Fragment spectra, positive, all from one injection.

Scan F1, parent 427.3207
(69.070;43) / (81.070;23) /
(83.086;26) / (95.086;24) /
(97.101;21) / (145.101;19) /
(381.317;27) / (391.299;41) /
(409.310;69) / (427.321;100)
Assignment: Composition C28H43O3+; not identified further. It comes off at 1367 s.
Peak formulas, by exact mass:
  69.070 C5H9+
  81.070 C6H9+
  83.086 C6H11+
  95.086 C7H11+
  97.101 C7H13+
  145.101 C11H13+
  381.317 C27H41O+ (loss of CH2O2)
  391.299 C28H39O+ (loss of 2 H2O)
  409.310 C28H41O2+ (loss of H2O)
  427.321 precursor

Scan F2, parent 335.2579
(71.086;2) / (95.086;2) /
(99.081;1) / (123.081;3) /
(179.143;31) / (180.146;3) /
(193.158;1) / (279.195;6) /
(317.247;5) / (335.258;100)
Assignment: Composition C21H35O3+; not identified further. It comes off at 1370 s.
Peak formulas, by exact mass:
  71.086 C5H11+
  95.086 C7H11+
  123.081 C8H11O+
  179.143 C12H19O+ (loss of C9H16O2)
  279.195 C17H27O3+ (loss of C4H8)
  317.247 C21H33O2+ (loss of H2O)
  335.258 precursor

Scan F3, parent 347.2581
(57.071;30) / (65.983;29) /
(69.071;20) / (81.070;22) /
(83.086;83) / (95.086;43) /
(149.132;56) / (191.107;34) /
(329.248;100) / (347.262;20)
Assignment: The ion is best explained as C22H35O3+. It comes off at 1373 s.
Peak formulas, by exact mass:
  57.071 C4H9+
  69.071 C5H9+
  81.070 C6H9+
  83.086 C6H11+
  95.086 C7H11+
  149.132 C11H17+ (loss of C11H18O3)
  191.107 C12H15O2+ (loss of C10H20O)
  329.248 C22H33O2+ (loss of H2O)
  347.262 precursor

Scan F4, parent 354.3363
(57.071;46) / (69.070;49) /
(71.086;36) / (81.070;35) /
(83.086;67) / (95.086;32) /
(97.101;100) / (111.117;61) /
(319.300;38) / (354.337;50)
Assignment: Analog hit: FA 22:1 amide | [M+H]+ | delta +15.9949 | +O. 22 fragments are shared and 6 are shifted. That gives C22H43NO2 ([M+H]+). The scaffold is a hypothesis. It comes off at 1375 s.
Peak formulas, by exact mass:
  57.071 C4H9+
  69.070 C5H9+
  71.086 C5H11+
  81.070 C6H9+
  83.086 C6H11+
  95.086 C7H11+
  97.101 C7H13+
  111.117 C8H15+
  319.300 C22H39O+ (loss of H2O + NH3)
  354.337 precursor

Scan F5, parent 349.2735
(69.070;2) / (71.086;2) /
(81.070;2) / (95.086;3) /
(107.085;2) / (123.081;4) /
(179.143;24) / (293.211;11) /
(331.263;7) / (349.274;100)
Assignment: Composition C22H37O3+; not identified further. It comes off at 1375 s.
Peak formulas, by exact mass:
  69.070 C5H9+
  71.086 C5H11+
  81.070 C6H9+
  95.086 C7H11+
  107.085 C8H11+
  123.081 C8H11O+
  179.143 C12H19O+ (loss of C10H18O2)
  293.211 C18H29O3+ (loss of C4H8)
  331.263 C22H35O2+ (loss of H2O)
  349.274 precursor

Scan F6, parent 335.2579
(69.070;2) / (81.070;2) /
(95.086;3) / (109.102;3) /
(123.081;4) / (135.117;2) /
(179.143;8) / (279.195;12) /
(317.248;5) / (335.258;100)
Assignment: Composition C21H35O3+; not identified further. It comes off at 1376 s.
Peak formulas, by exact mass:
  69.070 C5H9+
  81.070 C6H9+
  95.086 C7H11+
  109.102 C8H13+
  123.081 C8H11O+
  135.117 C10H15+
  179.143 C12H19O+ (loss of C9H16O2)
  279.195 C17H27O3+ (loss of C4H8)
  317.248 C21H33O2+ (loss of H2O)
  335.258 precursor

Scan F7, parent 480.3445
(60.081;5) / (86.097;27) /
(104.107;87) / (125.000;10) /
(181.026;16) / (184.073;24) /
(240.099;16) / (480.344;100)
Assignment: Composition C24H51NO6P+; not identified further. Class: Glycerophospholipids. It comes off at 1381 s.
Peak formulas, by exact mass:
  60.081 C3H10N+
  86.097 C5H12N+
  104.107 C5H14NO+
  125.000 C2H6O4P+
  181.026 C5H10O5P+
  184.073 C5H15NO4P+
  240.099 C8H19NO5P+
  480.344 precursor

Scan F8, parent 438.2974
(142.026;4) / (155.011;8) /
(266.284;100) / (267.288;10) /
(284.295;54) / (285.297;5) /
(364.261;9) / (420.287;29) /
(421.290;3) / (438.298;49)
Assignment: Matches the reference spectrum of LPE O-16:1: C21H44NO6P, ion [M+H]+. Class: ether lysophosphatidylethanolamine. It comes off at 1389 s.
Peak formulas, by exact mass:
  142.026 C2H9NO4P+
  155.011 C3H8O5P+
  266.284 C18H36N+ (loss of C3H9O6P)
  284.295 C18H38NO+ (loss of C3H7O5P)
  364.261 C18H39NO4P+ (loss of C3H6O2)
  420.287 C21H43NO5P+ (loss of H2O)
  438.298 precursor

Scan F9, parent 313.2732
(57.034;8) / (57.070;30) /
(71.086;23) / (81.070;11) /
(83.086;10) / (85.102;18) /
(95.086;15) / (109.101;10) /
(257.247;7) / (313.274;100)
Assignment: Composition C19H37O3+; not identified further. Class: Glycerolipids. It comes off at 1390 s.
Peak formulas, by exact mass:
  57.034 C3H5O+
  57.070 C4H9+
  71.086 C5H11+
  81.070 C6H9+
  83.086 C6H11+
  85.102 C6H13+
  95.086 C7H11+
  109.101 C8H13+
  313.274 precursor

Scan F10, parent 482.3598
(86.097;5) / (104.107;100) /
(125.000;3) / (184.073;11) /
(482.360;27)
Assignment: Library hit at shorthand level: LPC O-16:0 | C24H52NO6P | [M+H]+. Class: ether lysophosphatidylcholine. It comes off at 1395 s.
Peak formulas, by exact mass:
  86.097 C5H12N+
  104.107 C5H14NO+
  125.000 C2H6O4P+
  184.073 C5H15NO4P+
  482.360 precursor

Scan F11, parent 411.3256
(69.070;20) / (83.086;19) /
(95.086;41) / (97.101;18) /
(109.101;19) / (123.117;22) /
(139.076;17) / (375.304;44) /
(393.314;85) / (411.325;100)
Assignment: Composition C28H43O2+; not identified further. Class: Steroids and steroid derivatives. It comes off at 1396 s.
Peak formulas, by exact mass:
  69.070 C5H9+
  83.086 C6H11+
  95.086 C7H11+
  97.101 C7H13+
  109.101 C8H13+
  123.117 C9H15+
  139.076 C8H11O2+
  375.304 C28H39+ (loss of 2 H2O)
  393.314 C28H41O+ (loss of H2O)
  411.325 precursor

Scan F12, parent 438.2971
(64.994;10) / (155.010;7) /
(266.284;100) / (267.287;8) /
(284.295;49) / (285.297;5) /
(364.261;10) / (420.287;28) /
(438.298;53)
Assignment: C21H44NO6P, seen as [M+H]+: LPE O-16:1. Compound class: ether lysophosphatidylethanolamine. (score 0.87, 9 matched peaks). It comes off at 1396 s.
Peak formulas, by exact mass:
  155.010 C3H8O5P+
  266.284 C18H36N+ (loss of C3H9O6P)
  284.295 C18H38NO+ (loss of C3H7O5P)
  364.261 C18H39NO4P+ (loss of C3H6O2)
  420.287 C21H43NO5P+ (loss of H2O)
  438.298 precursor

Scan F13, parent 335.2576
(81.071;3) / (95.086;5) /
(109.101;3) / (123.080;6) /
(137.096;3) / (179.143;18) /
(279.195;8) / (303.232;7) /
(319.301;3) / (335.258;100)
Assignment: Composition C21H35O3+; not identified further. Possibly formed in the source. It comes off at 1397 s.
Peak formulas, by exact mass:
  81.071 C6H9+
  95.086 C7H11+
  109.101 C8H13+
  123.080 C8H11O+
  137.096 C9H13O+ (loss of C12H22O2)
  179.143 C12H19O+ (loss of C9H16O2)
  279.195 C17H27O3+ (loss of C4H8)
  303.232 C20H31O2+ (loss of CH4O)
  335.258 precursor

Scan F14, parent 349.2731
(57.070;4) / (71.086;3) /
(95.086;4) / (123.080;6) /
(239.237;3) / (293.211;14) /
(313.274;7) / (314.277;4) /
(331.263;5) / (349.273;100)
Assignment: Composition C22H37O3+; not identified further. It comes off at 1400 s.
Peak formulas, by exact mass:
  57.070 C4H9+
  71.086 C5H11+
  95.086 C7H11+
  123.080 C8H11O+
  239.237 C16H31O+ (loss of C6H6O2)
  293.211 C18H29O3+ (loss of C4H8)
  331.263 C22H35O2+ (loss of H2O)
  349.273 precursor

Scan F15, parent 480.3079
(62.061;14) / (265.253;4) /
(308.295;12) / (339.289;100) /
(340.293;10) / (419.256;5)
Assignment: Level 3: LPE 18:1 | C23H46NO7P | [M+H]+. The chain is known only by its carbons and double bonds. It comes off at 1403 s.
Peak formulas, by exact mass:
  62.061 C2H8NO+
  265.253 C18H33O+
  308.295 C20H38NO+ (loss of C3H9O6P)
  339.289 C21H39O3+ (loss of C2H8NO4P)
  419.256 C21H40O6P+ (loss of C2H7NO)

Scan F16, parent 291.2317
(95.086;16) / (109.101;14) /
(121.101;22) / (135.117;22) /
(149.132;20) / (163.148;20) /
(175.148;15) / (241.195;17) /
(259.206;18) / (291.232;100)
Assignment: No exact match. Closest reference: FA 18:3;O ([M+H-H2O]+ 277.2162), shifted by +14.0157 (+CH2). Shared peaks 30, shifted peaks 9. Ion formula C19H31O2+. Probably one more CH2 (methylated form or homolog); the site is not known. The scaffold is a hypothesis. It comes off at 1404 s.
Peak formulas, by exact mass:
  95.086 C7H11+ (loss of C12H20O2)
  109.101 C8H13+ (loss of C11H18O2)
  121.101 C9H13+ (loss of C10H18O2)
  135.117 C10H15+ (loss of C9H16O2)
  149.132 C11H17+ (loss of C8H14O2)
  163.148 C12H19+ (loss of C7H12O2)
  175.148 C13H19+ (loss of C6H12O2)
  241.195 C18H25+ (loss of CH6O2)
  259.206 C18H27O+ (loss of CH4O)
  291.232 precursor

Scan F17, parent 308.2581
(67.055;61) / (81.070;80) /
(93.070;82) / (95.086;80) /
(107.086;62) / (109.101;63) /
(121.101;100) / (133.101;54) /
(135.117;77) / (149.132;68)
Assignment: Composition C19H34NO2+; not identified further. It comes off at 1405 s.
Peak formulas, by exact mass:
  67.055 C5H7+
  81.070 C6H9+
  93.070 C7H9+
  95.086 C7H11+
  107.086 C8H11+
  109.101 C8H13+ (loss of C11H21NO2)
  121.101 C9H13+ (loss of C10H21NO2)
  133.101 C10H13+ (loss of C9H21NO2)
  135.117 C10H15+ (loss of C9H19NO2)
  149.132 C11H17+ (loss of C8H17NO2)

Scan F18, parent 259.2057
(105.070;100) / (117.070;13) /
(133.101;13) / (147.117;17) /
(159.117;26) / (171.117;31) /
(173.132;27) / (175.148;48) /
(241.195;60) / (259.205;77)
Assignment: Composition C18H27O+; not identified further. Class: Fatty Acyls. It comes off at 1406 s.
Peak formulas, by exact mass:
  105.070 C8H9+ (loss of C10H18O)
  117.070 C9H9+ (loss of C9H18O)
  133.101 C10H13+ (loss of C8H14O)
  147.117 C11H15+ (loss of C7H12O)
  159.117 C12H15+ (loss of C6H12O)
  171.117 C13H15+ (loss of C5H12O)
  173.132 C13H17+ (loss of C5H10O)
  175.148 C13H19+ (loss of C5H8O)
  241.195 C18H25+ (loss of H2O)
  259.205 precursor

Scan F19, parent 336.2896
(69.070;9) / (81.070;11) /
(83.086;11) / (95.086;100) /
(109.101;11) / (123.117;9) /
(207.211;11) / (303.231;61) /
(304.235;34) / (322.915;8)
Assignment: Composition C21H38NO2+; not identified further. It comes off at 1407 s.
Peak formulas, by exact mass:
  69.070 C5H9+
  81.070 C6H9+
  83.086 C6H11+
  95.086 C7H11+
  109.101 C8H13+
  123.117 C9H15+
  207.211 C15H27+ (loss of C6H11NO2)

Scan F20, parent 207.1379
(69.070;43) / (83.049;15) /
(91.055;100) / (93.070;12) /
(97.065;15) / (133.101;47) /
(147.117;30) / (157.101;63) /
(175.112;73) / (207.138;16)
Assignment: Composition C13H19O2+; not identified further. It comes off at 1410 s.
Peak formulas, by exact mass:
  69.070 C5H9+ (loss of C8H10O2)
  83.049 C5H7O+ (loss of C8H12O)
  91.055 C7H7+ (loss of C6H12O2)
  93.070 C7H9+ (loss of C6H10O2)
  97.065 C6H9O+ (loss of C7H10O)
  133.101 C10H13+ (loss of C3H6O2)
  147.117 C11H15+ (loss of C2H4O2)
  157.101 C12H13+ (loss of CH6O2)
  175.112 C12H15O+ (loss of CH4O)
  207.138 precursor

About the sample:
Source: Pavona decussata
MS platform: ThermoTM Q-ExactiveTM mass spectrometer
Preparation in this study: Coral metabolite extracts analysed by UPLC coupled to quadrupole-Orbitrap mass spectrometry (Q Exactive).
Material: coral
Project: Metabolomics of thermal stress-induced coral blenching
